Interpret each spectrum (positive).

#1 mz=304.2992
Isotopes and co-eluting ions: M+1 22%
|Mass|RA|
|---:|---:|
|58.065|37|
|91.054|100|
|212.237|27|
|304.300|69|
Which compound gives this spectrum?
[M]+ of C21H38N: Benzododecinium, CCCCCCCCCCCC[N+](C)(C)Cc1ccccc1, or an isomer much like it. RT 291 s. CE 50.
Peak formulas, by exact mass: m/z 304.300 C21H38N+ (precursor); m/z 212.237 C14H30N+; m/z 91.054 C7H7+; m/z 58.065 C3H8N+
Ranked candidates for C21H38N [M]+: 97% Benzododecinium, CCCCCCCCCCCC[N+](C)(C)Cc1ccccc1; 3% none of these

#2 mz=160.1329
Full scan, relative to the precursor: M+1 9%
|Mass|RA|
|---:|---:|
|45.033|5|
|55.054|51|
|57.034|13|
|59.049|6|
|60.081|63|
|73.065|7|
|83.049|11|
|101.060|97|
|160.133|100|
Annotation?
The ion is C8H18NO2+. RT 291 s. CE 50.
Peak formulas, by exact mass: m/z 160.133 C8H18NO2+ (precursor); m/z 101.060 C5H9O2+; m/z 83.049 C5H7O+; m/z 73.065 C4H9O+; m/z 60.081 C3H10N+; m/z 59.049 C3H7O+; m/z 57.034 C3H5O+; m/z 55.054 C4H7+; m/z 45.033 C2H5O+

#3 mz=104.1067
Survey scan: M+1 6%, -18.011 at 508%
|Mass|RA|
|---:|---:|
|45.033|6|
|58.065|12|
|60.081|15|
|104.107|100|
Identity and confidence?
The ion is C5H14NO+. RT 291 s. CE 50.
Peak formulas, by exact mass: m/z 104.107 C5H14NO+ (precursor); m/z 60.081 C3H10N+; m/z 58.065 C3H8N+; m/z 45.033 C2H5O+

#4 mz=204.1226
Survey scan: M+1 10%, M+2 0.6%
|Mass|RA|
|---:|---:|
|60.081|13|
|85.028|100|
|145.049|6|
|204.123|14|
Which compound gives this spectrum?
[M+H]+, C9H17NO4, CC(=O)OC(CC(=O)[O-])C[N+](C)(C)C, Acetylcarnitine [level 2]. RT 291 s. CE 50.
Peak formulas, by exact mass: m/z 204.123 C9H18NO4+ (precursor); m/z 145.049 C6H9O4+; m/z 85.028 C4H5O2+ acylcarnitine marker; m/z 60.081 C3H10N+ protonated trimethylamine

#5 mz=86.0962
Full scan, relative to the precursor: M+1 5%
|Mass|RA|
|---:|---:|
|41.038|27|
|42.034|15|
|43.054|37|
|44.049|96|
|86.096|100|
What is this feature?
The ion is C5H12N+. May be an in-source fragment. RT 292 s. CE 50.
Peak formulas, by exact mass: m/z 86.096 C5H12N+ (precursor); m/z 44.049 C2H6N+; m/z 43.054 C3H7+; m/z 42.034 C2H4N+; m/z 41.038 C3H5+

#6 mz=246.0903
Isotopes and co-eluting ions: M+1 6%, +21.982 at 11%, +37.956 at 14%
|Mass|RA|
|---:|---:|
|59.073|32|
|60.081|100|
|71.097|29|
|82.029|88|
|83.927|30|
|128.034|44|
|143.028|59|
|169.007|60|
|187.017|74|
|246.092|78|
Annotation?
The ion is C9H16N3O3S+. RT 292 s. CE 50.
Peak formulas, by exact mass: m/z 246.092 C9H16N3O3S+ (precursor); m/z 187.017 C6H7N2O3S+; m/z 169.007 C6H5N2O2S+; m/z 143.028 C5H7N2OS+; m/z 128.034 C5H6NO3+; m/z 82.029 C4H4NO+; m/z 60.081 C3H10N+
Ranked candidates for C9H15N3O3S [M+H]+: 8% C[N+](C)(C)C(CC1NC(=S)NC1=O)C(=O)[O-] (in silico); 6% C[N+](C)(C)C(C(=O)[O-])C(O)c1c[nH]c(=S)[nH]1; 86% none of these

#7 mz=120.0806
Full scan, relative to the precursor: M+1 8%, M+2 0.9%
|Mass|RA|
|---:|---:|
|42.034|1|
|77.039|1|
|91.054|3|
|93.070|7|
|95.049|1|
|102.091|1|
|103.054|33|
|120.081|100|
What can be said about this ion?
The ion is C8H10N+. May be an in-source fragment. RT 292 s. CE 50.
Peak formulas, by exact mass: m/z 120.081 C8H10N+ (precursor); m/z 103.054 C8H7+; m/z 93.070 C7H9+; m/z 91.054 C7H7+; m/z 77.039 C6H5+; m/z 42.034 C2H4N+

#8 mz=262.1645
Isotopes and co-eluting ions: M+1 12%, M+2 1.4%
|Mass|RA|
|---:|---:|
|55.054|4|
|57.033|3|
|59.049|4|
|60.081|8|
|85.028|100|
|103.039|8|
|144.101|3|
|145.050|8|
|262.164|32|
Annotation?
Fragments are those of a acylcarnitine. Mass fits CAR 5:0;O, C12H23NO5, as [M+H]+. Only the carbons, unsaturation and extra oxygens of the chain are known. RT 292 s. CE 50.
Peak formulas, by exact mass: m/z 262.164 C12H24NO5+ (precursor); m/z 145.050 C6H9O4+; m/z 103.039 C4H7O3+; m/z 85.028 C4H5O2+; m/z 60.081 C3H10N+; m/z 59.049 C3H7O+

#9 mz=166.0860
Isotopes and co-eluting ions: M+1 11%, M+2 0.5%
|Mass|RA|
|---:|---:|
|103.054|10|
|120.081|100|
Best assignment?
[M+H]+ of Phenylalanine (C9H11NO2); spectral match. NC(Cc1ccccc1)C(=O)O. RT 293 s. CE 50.
Peak formulas, by exact mass: m/z 120.081 C8H10N+; m/z 103.054 C8H7+

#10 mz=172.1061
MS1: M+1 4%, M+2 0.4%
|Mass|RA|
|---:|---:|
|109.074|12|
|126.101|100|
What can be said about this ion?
Unassigned. RT 293 s. CE 50.

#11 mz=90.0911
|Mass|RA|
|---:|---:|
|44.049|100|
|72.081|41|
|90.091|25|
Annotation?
Ion C4H12NO+, likely [M+H]+ of C4H11NO; structure open. RT 294 s. CE 50.
Peak formulas, by exact mass: m/z 90.091 C4H12NO+ (precursor); m/z 72.081 C4H10N+; m/z 44.049 C2H6N+
Ranked candidates for C4H11NO [M+H]+: 27% 2-(ethylamino)ethanol, CCNCCO; 25% Dimethylethanolamine, CN(C)CCO; 5% 3-(methylamino)propan-1-ol, CNCCCO; 43% none of these

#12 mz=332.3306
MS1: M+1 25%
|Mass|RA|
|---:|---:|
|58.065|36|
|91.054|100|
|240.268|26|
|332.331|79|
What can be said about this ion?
[M]+ of C23H42N: Benzyl-dimethyl-tetradecylammonium, CCCCCCCCCCCCCC[N+](C)(C)Cc1ccccc1, or an isomer much like it. Likely class: Benzene and substituted derivatives. RT 294 s. CE 50.
Peak formulas, by exact mass: m/z 332.331 C23H42N+ (precursor); m/z 240.268 C16H34N+; m/z 91.054 C7H7+; m/z 58.065 C3H8N+
Ranked candidates for C23H42N [M]+: 97% Benzyl-dimethyl-tetradecylammonium, CCCCCCCCCCCCCC[N+](C)(C)Cc1ccccc1; 3% none of these

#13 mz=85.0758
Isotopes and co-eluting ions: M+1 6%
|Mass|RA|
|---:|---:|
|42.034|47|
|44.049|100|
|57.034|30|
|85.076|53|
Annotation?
The ion is C4H9N2+. RT 294 s. CE 50.
Peak formulas, by exact mass: m/z 85.076 C4H9N2+ (precursor); m/z 44.049 C2H6N+; m/z 42.034 C2H4N+

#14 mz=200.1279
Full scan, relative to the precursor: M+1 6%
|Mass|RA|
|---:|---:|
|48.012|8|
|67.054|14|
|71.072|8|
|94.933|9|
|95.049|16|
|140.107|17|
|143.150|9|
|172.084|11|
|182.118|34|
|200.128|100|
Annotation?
The ion is C10H18NO3+. RT 294 s. CE 50.
Peak formulas, by exact mass: m/z 200.128 C10H18NO3+ (precursor); m/z 182.118 C10H16NO2+; m/z 140.107 C8H14NO+; m/z 95.049 C6H7O+; m/z 67.054 C5H7+

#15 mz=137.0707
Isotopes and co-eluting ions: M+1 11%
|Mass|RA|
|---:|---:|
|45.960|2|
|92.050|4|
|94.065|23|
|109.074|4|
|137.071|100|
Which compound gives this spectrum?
The ion is C7H9N2O+. RT 294 s. CE 50.
Peak formulas, by exact mass: m/z 137.071 C7H9N2O+ (precursor); m/z 94.065 C6H8N+; m/z 92.050 C6H6N+

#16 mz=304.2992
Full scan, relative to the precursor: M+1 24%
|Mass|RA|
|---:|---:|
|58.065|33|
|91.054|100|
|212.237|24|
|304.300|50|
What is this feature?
[M]+ of C21H38N: Benzododecinium, CCCCCCCCCCCC[N+](C)(C)Cc1ccccc1, or an isomer much like it. RT 295 s. CE 50.
Peak formulas, by exact mass: m/z 304.300 C21H38N+ (precursor); m/z 212.237 C14H30N+; m/z 91.054 C7H7+; m/z 58.065 C3H8N+
Ranked candidates for C21H38N [M]+: 97% Benzododecinium, CCCCCCCCCCCC[N+](C)(C)Cc1ccccc1; 3% none of these

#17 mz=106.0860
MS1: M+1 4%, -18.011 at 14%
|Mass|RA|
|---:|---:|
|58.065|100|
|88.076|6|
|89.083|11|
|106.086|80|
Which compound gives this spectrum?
Ion C4H12NO2+, likely [M+H]+ of C4H11NO2; structure open. RT 295 s. CE 50.
Peak formulas, by exact mass: m/z 106.086 C4H12NO2+ (precursor); m/z 88.076 C4H10NO+; m/z 58.065 C3H8N+
Ranked candidates for C4H11NO2 [M+H]+: 49% 2-hydroxy-N,N-dimethylethanamine oxide, C[N+](C)([O-])CCO; 51% none of these

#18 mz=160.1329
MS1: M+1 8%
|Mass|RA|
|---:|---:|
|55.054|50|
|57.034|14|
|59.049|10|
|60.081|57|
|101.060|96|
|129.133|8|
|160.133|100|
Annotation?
The ion is C8H18NO2+. RT 295 s. CE 50.
Peak formulas, by exact mass: m/z 160.133 C8H18NO2+ (precursor); m/z 101.060 C5H9O2+; m/z 60.081 C3H10N+; m/z 59.049 C3H7O+; m/z 57.034 C3H5O+; m/z 55.054 C4H7+

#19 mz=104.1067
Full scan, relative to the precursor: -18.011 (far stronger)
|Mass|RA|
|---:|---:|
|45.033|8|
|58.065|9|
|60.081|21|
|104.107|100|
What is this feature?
Choline, C[N+](C)(C)CCO; C5H14NO, [M]+. No standard was run. RT 296 s. CE 50.
Peak formulas, by exact mass: m/z 104.107 C5H14NO+ (precursor); m/z 60.081 C3H10N+ protonated trimethylamine; m/z 58.065 C3H8N+ dimethyliminium; m/z 45.033 C2H5O+
Ranked candidates for C5H14NO [M]+: 95% Choline, C[N+](C)(C)CCO; 5% none of these

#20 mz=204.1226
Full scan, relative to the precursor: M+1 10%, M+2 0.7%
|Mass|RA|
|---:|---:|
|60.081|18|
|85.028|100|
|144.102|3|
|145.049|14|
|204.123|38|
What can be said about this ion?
The ion is C9H18NO4+. RT 296 s. CE 50.
Peak formulas, by exact mass: m/z 204.123 C9H18NO4+ (precursor); m/z 145.049 C6H9O4+; m/z 85.028 C4H5O2+; m/z 60.081 C3H10N+

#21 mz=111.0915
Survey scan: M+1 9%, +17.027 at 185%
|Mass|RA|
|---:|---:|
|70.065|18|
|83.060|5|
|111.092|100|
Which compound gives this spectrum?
The ion is C6H11N2+. RT 296 s. CE 50.
Peak formulas, by exact mass: m/z 111.092 C6H11N2+ (precursor); m/z 83.060 C4H7N2+; m/z 70.065 C4H8N+

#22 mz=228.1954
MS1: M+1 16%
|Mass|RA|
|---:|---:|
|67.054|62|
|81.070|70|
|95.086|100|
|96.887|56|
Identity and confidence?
The ion is C13H26NO2+. RT 296 s. CE 50.
Peak formulas, by exact mass: m/z 95.086 C7H11+; m/z 81.070 C6H9+; m/z 67.054 C5H7+

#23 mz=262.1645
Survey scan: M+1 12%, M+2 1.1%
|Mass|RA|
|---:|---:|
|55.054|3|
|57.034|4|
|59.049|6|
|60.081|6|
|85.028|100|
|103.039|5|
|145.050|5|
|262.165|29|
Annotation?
Fragments are those of a acylcarnitine. Mass fits CAR 5:0;O, C12H23NO5, as [M+H]+. Only the carbons, unsaturation and extra oxygens of the chain are known. RT 297 s. CE 50.
Peak formulas, by exact mass: m/z 262.165 C12H24NO5+ (precursor); m/z 145.050 C6H9O4+; m/z 103.039 C4H7O3+; m/z 85.028 C4H5O2+; m/z 60.081 C3H10N+; m/z 59.049 C3H7O+

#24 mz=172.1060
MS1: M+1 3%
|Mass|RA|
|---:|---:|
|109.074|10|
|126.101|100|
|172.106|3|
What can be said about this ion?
No annotation. RT 298 s. CE 50.

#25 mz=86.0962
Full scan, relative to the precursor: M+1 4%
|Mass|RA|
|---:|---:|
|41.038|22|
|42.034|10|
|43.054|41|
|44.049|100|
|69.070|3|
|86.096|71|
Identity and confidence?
The ion is C5H12N+. May be an in-source fragment. RT 298 s. CE 50.
Peak formulas, by exact mass: m/z 86.096 C5H12N+ (precursor); m/z 44.049 C2H6N+; m/z 43.054 C3H7+; m/z 42.034 C2H4N+; m/z 41.038 C3H5+

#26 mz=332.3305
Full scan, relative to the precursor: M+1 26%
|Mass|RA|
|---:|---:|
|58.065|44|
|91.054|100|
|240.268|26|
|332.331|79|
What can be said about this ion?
[M]+ of C23H42N: Benzyl-dimethyl-tetradecylammonium, CCCCCCCCCCCCCC[N+](C)(C)Cc1ccccc1, or an isomer much like it. RT 299 s. CE 50.
Peak formulas, by exact mass: m/z 332.331 C23H42N+ (precursor); m/z 240.268 C16H34N+; m/z 91.054 C7H7+; m/z 58.065 C3H8N+
Ranked candidates for C23H42N [M]+: 97% Benzyl-dimethyl-tetradecylammonium, CCCCCCCCCCCCCC[N+](C)(C)Cc1ccccc1; 3% none of these

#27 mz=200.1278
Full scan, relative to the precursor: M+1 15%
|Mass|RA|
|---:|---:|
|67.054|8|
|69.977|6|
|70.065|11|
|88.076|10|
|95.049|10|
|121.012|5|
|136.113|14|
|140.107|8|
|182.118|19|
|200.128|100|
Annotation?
Ion C10H18NO3+, likely [M+H]+ of C10H17NO3; structure open. RT 299 s. CE 50.
Peak formulas, by exact mass: m/z 200.128 C10H18NO3+ (precursor); m/z 182.118 C10H16NO2+; m/z 140.107 C8H14NO+; m/z 136.113 C9H14N+; m/z 95.049 C6H7O+; m/z 88.076 C4H10NO+; m/z 70.065 C4H8N+; m/z 67.054 C5H7+

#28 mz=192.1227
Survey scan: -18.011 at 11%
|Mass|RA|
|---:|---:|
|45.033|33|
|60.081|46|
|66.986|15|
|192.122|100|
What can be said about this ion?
The ion is C8H18NO4+. RT 299 s. CE 50.
Peak formulas, by exact mass: m/z 192.122 C8H18NO4+ (precursor); m/z 60.081 C3H10N+; m/z 45.033 C2H5O+

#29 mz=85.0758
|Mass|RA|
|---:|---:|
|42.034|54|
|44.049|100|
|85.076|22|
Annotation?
The ion is C4H9N2+. RT 299 s. CE 50.
Peak formulas, by exact mass: m/z 85.076 C4H9N2+ (precursor); m/z 44.049 C2H6N+; m/z 42.034 C2H4N+

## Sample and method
Species: Homo sapiens (uninfected)
MS platform: Thermo Orbitrap Exploris 240
Health: uninfected
Treatment: vehicle (DMSO)
Material: red blood cells
Time: 12 h
Sample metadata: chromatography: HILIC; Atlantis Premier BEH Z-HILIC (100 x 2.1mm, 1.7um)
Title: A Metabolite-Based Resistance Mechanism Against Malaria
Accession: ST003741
